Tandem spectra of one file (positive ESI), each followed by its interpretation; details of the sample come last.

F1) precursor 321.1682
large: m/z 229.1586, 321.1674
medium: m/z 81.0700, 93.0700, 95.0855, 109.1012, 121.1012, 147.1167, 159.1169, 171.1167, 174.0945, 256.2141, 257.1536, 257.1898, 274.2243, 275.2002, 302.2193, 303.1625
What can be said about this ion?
Likely formula C18H24O5 ([M+H]+, ion C18H25O5+). Confidence 0.91. Retention 236 s.
Assigned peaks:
81.0700 = C6H9+
93.0700 = C7H9+
95.0855 = C7H11+
109.1012 = C8H13+
147.1167 = C11H15+
159.1169 = C12H15+
171.1167 = C13H15+
229.1586 = C16H21O+ (C2H4O4 lost)
257.1536 = C17H21O2+ (CH2O2 + H2O lost)
321.1674 = C18H25O5+ precursor

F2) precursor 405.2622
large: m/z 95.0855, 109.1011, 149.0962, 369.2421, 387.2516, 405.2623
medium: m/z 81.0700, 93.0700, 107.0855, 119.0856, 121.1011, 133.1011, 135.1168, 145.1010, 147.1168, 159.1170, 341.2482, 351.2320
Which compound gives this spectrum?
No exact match. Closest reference: cholic acid, CC(CCC(=O)O)C1CCC2C3C(O)CC4CC(O)CCC4(C)C3CC(O)C12C ([M+H-H2O]+ 391.2843), shifted by +13.9793 (+O -H2). That gives C24H37O5+. The scaffold is a hypothesis. Retention 248 s.
Assigned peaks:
81.0700 = C6H9+
93.0700 = C7H9+
95.0855 = C7H11+
107.0855 = C8H11+
109.1011 = C8H13+
119.0856 = C9H11+
133.1011 = C10H13+
135.1168 = C10H15+
145.1010 = C11H13+
147.1168 = C11H15+
149.0962 = C10H13O+
159.1170 = C12H15+
351.2320 = C24H31O2+ (3 H2O lost)
369.2421 = C24H33O3+ (2 H2O lost)
387.2516 = C24H35O4+ (H2O lost)
405.2623 = C24H37O5+ precursor

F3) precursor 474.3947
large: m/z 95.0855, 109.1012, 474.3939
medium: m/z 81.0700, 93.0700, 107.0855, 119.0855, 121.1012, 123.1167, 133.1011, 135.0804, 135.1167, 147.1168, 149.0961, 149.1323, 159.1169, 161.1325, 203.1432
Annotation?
Likely formula C30H48O3 ([M+NH4]+, ion C30H52NO3+). Class: Prenol lipids. Confidence 0.89. Retention 249 s.
Assigned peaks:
81.0700 = C6H9+
93.0700 = C7H9+
95.0855 = C7H11+
107.0855 = C8H11+
109.1012 = C8H13+
119.0855 = C9H11+
123.1167 = C9H15+
133.1011 = C10H13+
135.0804 = C9H11O+
135.1167 = C10H15+
147.1168 = C11H15+
149.0961 = C10H13O+
149.1323 = C11H17+
159.1169 = C12H15+
161.1325 = C12H17+
203.1432 = C14H19O+
474.3939 = C30H52NO3+ precursor

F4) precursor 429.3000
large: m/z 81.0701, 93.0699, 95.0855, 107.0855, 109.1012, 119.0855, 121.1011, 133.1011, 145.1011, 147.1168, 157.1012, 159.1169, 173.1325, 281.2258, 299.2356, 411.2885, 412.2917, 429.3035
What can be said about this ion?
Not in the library, but it fragments like Hecogenin (CC1CCC2(OC1)OC1CC3C4CCC5CC(O)CCC5(C)C4CC(=O)C3(C)C1C2C) offset by -2.0157 = -H2. So [M+H]+ of C27H40O4. The link is tentative. Retention 233 s.
Assigned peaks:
81.0701 = C6H9+
93.0699 = C7H9+
95.0855 = C7H11+
107.0855 = C8H11+
109.1012 = C8H13+
119.0855 = C9H11+
133.1011 = C10H13+
145.1011 = C11H13+
147.1168 = C11H15+
157.1012 = C12H13+
159.1169 = C12H15+
173.1325 = C13H17+
281.2258 = C21H29+
299.2356 = C21H31O+
411.2885 = C27H39O3+ (H2O lost)
429.3035 = C27H41O4+ precursor

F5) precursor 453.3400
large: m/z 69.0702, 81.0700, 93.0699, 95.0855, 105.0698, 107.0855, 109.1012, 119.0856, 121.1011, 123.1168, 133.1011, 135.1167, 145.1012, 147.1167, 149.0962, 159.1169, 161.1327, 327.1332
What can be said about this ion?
Composition C30H45O3+; not identified further. Confidence 1.00. Retention 247 s.
Assigned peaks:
69.0702 = C5H9+
81.0700 = C6H9+
93.0699 = C7H9+
95.0855 = C7H11+
105.0698 = C8H9+
107.0855 = C8H11+
109.1012 = C8H13+
119.0856 = C9H11+
123.1168 = C9H15+
133.1011 = C10H13+
135.1167 = C10H15+
145.1012 = C11H13+
147.1167 = C11H15+
149.0962 = C10H13O+
159.1169 = C12H15+
161.1327 = C12H17+

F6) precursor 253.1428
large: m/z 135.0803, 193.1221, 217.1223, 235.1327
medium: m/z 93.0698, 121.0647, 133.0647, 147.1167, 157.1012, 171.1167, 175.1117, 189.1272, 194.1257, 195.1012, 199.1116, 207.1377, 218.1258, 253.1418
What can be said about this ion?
Likely formula C12H22O4 ([M+Na]+, ion C12H22NaO4+). Another ion of the same compound would help confirm this. Confidence 0.92. Retention 236 s.
Assigned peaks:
93.0698 = C7H9+
121.0647 = C8H9O+
133.0647 = C9H9O+
135.0803 = C9H11O+
147.1167 = C11H15+
157.1012 = C12H13+ (H9NaO4 lost)
175.1117 = C12H15O+ (H7NaO3 lost)
193.1221 = C12H17O2+ (H5NaO2 lost)
253.1418 = C12H22NaO4+ precursor

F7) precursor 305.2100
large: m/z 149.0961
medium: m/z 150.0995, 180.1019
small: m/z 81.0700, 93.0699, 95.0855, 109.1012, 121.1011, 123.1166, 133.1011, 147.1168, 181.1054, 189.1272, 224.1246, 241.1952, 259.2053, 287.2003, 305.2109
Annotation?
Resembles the [M+H]+ spectrum of 5'-Carboxy-alpha-chromanol (Cc1c(C)c2c(c(C)c1O)CCC(C)(CCCC(C)C(=O)O)O2, m/z 321.2060); the precursor differs by -O. So [M+H]+ of C19H28O3. The link is tentative. Retention 250 s.
Assigned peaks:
81.0700 = C6H9+
93.0699 = C7H9+
95.0855 = C7H11+
109.1012 = C8H13+
123.1166 = C9H15+
133.1011 = C10H13+
147.1168 = C11H15+
149.0961 = C10H13O+
287.2003 = C19H27O2+ (H2O lost)
305.2109 = C19H29O3+ precursor

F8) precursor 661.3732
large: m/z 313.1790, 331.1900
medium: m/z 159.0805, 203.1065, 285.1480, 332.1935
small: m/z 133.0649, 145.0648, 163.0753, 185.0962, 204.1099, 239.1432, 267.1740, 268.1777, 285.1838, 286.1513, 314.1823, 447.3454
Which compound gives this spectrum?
Composition C40H53O8+; not identified further. Confidence 0.97. Retention 240 s.
Assigned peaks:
159.0805 = C11H11O+
203.1065 = C13H15O2+
267.1740 = C19H23O+
285.1480 = C18H21O3+
313.1790 = C20H25O3+
331.1900 = C20H27O4+

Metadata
Sample origin: Rattus norvegicus
MS platform: Q Exactive
Preparation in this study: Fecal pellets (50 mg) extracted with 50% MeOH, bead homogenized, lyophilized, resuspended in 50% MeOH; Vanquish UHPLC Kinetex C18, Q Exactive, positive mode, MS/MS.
Material: feces
Data set: ONR RatStudy
Keywords: Sleep Deprivation
